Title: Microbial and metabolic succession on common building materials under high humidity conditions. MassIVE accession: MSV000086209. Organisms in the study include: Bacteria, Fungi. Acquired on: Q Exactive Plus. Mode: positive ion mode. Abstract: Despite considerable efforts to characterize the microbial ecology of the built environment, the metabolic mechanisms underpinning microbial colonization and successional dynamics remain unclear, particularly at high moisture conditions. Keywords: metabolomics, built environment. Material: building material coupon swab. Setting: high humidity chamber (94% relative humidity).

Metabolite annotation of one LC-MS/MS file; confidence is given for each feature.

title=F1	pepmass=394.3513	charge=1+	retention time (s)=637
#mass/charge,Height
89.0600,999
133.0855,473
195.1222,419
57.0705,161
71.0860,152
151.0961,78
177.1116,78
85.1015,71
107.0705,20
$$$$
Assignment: Likely formula C21H44O5 ([M+NH4]+, ion C21H48NO5+). Confidence 0.98.
Ranked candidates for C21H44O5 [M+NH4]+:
  2-[2-[2-(2-tridecoxyethoxy)ethoxy]ethoxy]ethanol, CCCCCCCCCCCCCOCCOCCOCCOCCO: 0.30
  2-[2-[2-[2-(11-methyldodecoxy)ethoxy]ethoxy]ethoxy]ethanol, CC(C)CCCCCCCCCCOCCOCCOCCOCCO: 0.05
  something else: 0.65

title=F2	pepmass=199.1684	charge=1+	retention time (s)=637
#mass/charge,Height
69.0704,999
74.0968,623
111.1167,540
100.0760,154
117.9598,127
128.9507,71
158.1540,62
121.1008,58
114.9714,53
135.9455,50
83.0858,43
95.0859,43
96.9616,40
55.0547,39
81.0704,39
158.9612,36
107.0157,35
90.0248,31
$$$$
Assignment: Likely formula C12H22O2 ([M+H]+, ion C12H23O2+). Confidence 0.95.

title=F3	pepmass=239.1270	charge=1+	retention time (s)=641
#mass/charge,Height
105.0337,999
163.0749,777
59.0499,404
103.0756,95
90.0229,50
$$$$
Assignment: Assigned ions: 163.0749 C10H11O2+, 105.0337 C7H5O+, 103.0756 C5H11O2+, 59.0499 C3H7O+. Likely formula C13H18O4 ([M+H]+, ion C13H19O4+). Confidence 0.99.
Ranked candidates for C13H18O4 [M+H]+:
  2-[2-(2-methoxyethoxy)ethoxy]-1-phenylethanone, COCCOCCOCC(=O)c1ccccc1: 0.14
  1-(2-hydroxypropoxy)propan-2-yl benzoate, CC(O)COCC(C)OC(=O)c1ccccc1: 0.09
  something else: 0.77

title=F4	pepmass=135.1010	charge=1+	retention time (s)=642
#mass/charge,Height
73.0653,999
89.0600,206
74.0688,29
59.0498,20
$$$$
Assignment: Fragment formulas: 89.0600 C4H9O2+, 73.0653 C4H9O+. The ion is C6H15O3+. Class: Organooxygen compounds. Confidence 1.00.

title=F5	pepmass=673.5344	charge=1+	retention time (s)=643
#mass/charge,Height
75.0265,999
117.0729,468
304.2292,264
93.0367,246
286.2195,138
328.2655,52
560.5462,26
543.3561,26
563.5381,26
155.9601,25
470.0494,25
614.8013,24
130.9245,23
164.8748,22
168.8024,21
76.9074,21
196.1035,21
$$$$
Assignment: No annotation.

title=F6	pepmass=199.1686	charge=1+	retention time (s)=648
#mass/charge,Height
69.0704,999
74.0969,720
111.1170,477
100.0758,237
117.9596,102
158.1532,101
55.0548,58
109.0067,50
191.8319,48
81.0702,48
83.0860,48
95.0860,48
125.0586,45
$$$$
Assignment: Peaks explained: 111.1170 C8H15+, 69.0704 C5H9+. Likely formula C12H22O2 ([M+H]+, ion C12H23O2+). Confidence 0.97.

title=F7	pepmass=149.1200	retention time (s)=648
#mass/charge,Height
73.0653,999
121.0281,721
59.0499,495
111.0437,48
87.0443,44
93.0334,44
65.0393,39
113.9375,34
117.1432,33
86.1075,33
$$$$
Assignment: Unknown.

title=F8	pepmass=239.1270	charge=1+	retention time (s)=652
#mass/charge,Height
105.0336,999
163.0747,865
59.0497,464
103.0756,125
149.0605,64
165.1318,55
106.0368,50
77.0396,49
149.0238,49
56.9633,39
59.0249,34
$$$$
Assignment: Likely formula C13H18O4 ([M+H]+, ion C13H19O4+). Confidence 0.98.
Ranked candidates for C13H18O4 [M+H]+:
  2-[2-(2-methoxyethoxy)ethoxy]-1-phenylethanone, COCCOCCOCC(=O)c1ccccc1: 0.14
  1-(2-hydroxypropoxy)propan-2-yl benzoate, CC(O)COCC(C)OC(=O)c1ccccc1: 0.09
  something else: 0.77

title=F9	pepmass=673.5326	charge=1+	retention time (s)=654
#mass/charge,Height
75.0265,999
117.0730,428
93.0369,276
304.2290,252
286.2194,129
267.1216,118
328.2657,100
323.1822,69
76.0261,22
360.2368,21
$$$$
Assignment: Unknown.

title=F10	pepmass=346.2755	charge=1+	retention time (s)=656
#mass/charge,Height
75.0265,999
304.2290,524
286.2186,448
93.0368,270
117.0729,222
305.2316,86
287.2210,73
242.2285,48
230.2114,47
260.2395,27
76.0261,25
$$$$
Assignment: No annotation.

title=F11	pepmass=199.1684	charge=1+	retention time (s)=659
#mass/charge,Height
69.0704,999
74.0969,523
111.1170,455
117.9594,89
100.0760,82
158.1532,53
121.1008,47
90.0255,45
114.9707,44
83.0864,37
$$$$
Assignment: Main product ions: 121.1008 C9H13+, 111.1170 C8H15+, 69.0704 C5H9+. Likely formula C12H22O2 ([M+H]+, ion C12H23O2+). Confidence 0.97.

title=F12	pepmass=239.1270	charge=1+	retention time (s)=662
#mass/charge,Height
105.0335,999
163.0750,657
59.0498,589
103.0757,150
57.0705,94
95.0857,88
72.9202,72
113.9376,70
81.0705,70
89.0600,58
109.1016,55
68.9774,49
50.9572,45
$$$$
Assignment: Peaks explained: 163.0750 C10H11O2+, 105.0335 C7H5O+, 103.0757 C5H11O2+, 59.0498 C3H7O+. Likely formula C13H18O4 ([M+H]+, ion C13H19O4+). Confidence 0.97.
Ranked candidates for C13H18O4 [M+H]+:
  2-[2-(2-methoxyethoxy)ethoxy]-1-phenylethanone, COCCOCCOCC(=O)c1ccccc1: 0.14
  1-(2-hydroxypropoxy)propan-2-yl benzoate, CC(O)COCC(C)OC(=O)c1ccccc1: 0.09
  something else: 0.77

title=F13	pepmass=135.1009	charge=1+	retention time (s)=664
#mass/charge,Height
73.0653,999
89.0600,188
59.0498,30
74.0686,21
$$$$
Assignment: The ion is C6H15O3+. Class: Organooxygen compounds. Confidence 1.00.

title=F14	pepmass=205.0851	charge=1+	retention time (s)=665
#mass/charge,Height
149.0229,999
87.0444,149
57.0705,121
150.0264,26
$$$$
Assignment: The ion is C12H13O3+. Confidence 1.00.

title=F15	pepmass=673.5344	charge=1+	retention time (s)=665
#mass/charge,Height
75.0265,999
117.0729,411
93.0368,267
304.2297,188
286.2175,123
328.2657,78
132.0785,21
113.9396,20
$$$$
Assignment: No annotation.

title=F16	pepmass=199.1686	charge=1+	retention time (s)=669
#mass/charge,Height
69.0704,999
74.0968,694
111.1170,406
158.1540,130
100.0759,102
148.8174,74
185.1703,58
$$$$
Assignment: Fragments: 111.1170 C8H15+, 69.0704 C5H9+. Likely formula C12H22O2 ([M+H]+, ion C12H23O2+). Confidence 0.97.

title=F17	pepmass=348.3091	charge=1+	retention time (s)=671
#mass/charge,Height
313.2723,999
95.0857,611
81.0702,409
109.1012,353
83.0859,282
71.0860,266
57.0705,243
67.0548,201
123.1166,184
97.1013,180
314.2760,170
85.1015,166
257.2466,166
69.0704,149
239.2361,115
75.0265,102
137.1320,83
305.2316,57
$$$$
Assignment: [M+NH4]+ of C19H38O4. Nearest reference: MG 16:0; the fit is partial. (monoacylglycerol)

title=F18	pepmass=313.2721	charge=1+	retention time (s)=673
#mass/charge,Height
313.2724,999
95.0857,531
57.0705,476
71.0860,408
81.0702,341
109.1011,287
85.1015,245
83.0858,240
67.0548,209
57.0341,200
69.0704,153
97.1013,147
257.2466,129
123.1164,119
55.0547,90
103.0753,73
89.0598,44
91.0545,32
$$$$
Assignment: The ion is C19H37O3+. Confidence 1.00.

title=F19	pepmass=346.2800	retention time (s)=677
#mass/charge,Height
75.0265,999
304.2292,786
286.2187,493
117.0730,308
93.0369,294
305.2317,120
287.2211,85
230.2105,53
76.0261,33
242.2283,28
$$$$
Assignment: Unknown.

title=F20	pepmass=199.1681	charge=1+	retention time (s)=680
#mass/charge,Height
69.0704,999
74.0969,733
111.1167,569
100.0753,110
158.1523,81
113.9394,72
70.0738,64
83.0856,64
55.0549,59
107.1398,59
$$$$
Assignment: Main product ions: 111.1167 C8H15+, 83.0856 C6H11+, 69.0704 C5H9+. Likely formula C12H22O2 ([M+H]+, ion C12H23O2+). Confidence 0.97.

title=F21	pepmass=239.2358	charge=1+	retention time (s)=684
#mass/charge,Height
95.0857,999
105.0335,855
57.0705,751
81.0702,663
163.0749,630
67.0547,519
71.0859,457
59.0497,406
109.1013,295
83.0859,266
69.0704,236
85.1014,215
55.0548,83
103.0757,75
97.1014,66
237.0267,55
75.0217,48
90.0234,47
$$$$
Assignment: The ion is C16H31O+. Class: Fatty Acyls. Confidence 1.00.

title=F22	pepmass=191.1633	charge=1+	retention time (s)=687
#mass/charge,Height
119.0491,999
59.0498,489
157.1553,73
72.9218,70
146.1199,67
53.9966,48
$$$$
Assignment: No confident match or formula.

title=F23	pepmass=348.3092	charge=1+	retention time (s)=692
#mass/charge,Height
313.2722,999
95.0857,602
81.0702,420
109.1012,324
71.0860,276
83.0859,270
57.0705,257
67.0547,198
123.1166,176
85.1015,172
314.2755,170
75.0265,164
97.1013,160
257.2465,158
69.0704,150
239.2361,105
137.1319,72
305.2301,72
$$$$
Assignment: [M+NH4]+ of C19H38O4. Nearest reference: MG 16:0; the fit is partial. The spectrum gives chain length, not branching or attachment site. Belongs to monoacylglycerol.

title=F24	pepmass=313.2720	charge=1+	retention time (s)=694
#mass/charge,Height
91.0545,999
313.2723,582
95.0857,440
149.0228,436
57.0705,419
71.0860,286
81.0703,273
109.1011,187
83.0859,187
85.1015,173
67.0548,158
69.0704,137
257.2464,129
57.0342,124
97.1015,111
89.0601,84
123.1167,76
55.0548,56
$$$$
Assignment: Fragments: 109.1011 C8H13+, 95.0857 C7H11+, 91.0545 C7H7+, 81.0703 C6H9+, 71.0860 C5H11+, 57.0705 C4H9+. The ion is C19H37O3+. Confidence 1.00.

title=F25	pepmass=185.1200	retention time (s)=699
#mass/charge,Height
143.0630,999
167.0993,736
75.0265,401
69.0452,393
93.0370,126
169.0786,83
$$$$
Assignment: No confident match or formula.

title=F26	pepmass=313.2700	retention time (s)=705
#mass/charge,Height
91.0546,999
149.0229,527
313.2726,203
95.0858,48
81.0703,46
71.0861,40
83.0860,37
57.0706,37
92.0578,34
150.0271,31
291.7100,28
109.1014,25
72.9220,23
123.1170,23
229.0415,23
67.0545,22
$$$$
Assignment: No annotation.

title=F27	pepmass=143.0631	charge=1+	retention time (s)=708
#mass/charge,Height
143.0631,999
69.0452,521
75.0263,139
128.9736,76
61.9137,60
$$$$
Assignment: Likely formula C6H10N2S ([M+H]+, ion C6H11N2S+). Confidence 0.90.
Ranked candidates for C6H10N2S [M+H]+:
  2-pyrazol-1-ylpropane-2-thiol, CC(C)(S)n1cccn1: 0.08
  1-imidazol-1-ylpropane-2-thiol, CC(S)Cn1ccnc1: 0.05
  3-imidazol-1-ylpropane-1-thiol, SCCCn1ccnc1: 0.05
  something else: 0.82

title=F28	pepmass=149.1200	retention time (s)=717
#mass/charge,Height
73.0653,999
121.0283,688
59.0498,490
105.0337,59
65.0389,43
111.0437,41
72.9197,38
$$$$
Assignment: No annotation.

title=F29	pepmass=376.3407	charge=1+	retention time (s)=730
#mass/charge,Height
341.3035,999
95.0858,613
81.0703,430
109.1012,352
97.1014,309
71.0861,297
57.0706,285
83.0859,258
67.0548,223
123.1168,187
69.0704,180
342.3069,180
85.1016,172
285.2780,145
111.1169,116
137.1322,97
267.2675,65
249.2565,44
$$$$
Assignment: [M+NH4]+ of MG 18:0, C21H42O4; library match, given at the level the spectrum supports. Branching and the place of the chain on the backbone are not determined. (monoacylglycerol)
